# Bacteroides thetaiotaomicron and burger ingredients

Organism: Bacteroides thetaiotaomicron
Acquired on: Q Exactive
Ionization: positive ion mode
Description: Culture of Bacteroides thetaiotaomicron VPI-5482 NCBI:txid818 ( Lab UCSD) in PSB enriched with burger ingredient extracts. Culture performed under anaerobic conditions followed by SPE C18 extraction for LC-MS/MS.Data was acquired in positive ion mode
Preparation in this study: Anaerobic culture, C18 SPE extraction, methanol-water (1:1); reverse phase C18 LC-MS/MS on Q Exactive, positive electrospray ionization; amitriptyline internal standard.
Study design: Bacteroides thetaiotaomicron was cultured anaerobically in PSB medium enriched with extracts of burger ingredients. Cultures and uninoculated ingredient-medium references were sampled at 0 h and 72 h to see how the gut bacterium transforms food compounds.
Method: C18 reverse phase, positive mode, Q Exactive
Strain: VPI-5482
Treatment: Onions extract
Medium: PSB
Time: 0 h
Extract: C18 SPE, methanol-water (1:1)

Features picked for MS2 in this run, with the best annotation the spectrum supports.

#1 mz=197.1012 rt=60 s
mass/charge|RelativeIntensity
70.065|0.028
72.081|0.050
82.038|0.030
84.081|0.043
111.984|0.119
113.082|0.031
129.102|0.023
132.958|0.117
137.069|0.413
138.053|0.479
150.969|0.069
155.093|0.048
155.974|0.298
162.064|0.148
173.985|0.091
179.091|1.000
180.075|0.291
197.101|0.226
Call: Peaks explained: 179.091 C6H12N4NaO+, 138.053 C5H9NNaO2+, 137.069 C5H10N2NaO+. [M+Na]+, C6H14N4O2, N=C(N)NCCCC(N)C(=O)O, Arginine [level 2]

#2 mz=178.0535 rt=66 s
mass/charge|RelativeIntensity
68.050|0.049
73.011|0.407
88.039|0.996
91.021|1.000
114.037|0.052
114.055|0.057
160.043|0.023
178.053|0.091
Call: Main product ions: 91.021 C3H7OS+, 88.039 C3H6NO2+, 73.011 C3H5S+. Ion C6H12NO3S+, likely [M+H]+ of C6H11NO3S; structure open. Class: Carboxylic acids and derivatives. Estimated probability 0.97.
Ranked candidates for C6H11NO3S [M+H]+: 0.47 S-(1-Propenyl)-cysteine sulfoxide, CC=C[S+]([O-])CC(N)C(=O)O | 0.11 5-methyl-1-oxo-1,4-thiazinane-2-carboxylic acid, CC1C[S+]([O-])C(C(=O)O)CN1 | 0.06 5-methyl-1-oxido-1,4-thiazinan-1-ium-3-carboxylic acid, CC1C[S+]([O-])CC(C(=O)O)N1 | 0.36 none of these

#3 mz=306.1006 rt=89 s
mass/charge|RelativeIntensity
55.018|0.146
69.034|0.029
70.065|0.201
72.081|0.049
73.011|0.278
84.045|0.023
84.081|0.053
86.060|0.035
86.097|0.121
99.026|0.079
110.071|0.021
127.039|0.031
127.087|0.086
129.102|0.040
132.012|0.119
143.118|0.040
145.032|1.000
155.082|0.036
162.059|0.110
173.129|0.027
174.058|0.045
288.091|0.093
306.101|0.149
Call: Assigned ions: 145.032 C6H9O2S+, 73.011 C3H5S+, 70.065 C4H8N+. Ion formula C12H20NO6S+; adduct and structure open. Class: Carboxylic acids and derivatives. Estimated probability 0.98.
Ranked candidates for C12H21NO7S [M+H-H2O]+: 0.30 C=CCSCC(NCC(=O)C(O)C(O)C(O)CO)C(=O)O | 0.09 C=CCSCC(NCC1(O)OCC(O)C(O)C1O)C(=O)O | 0.61 none of these
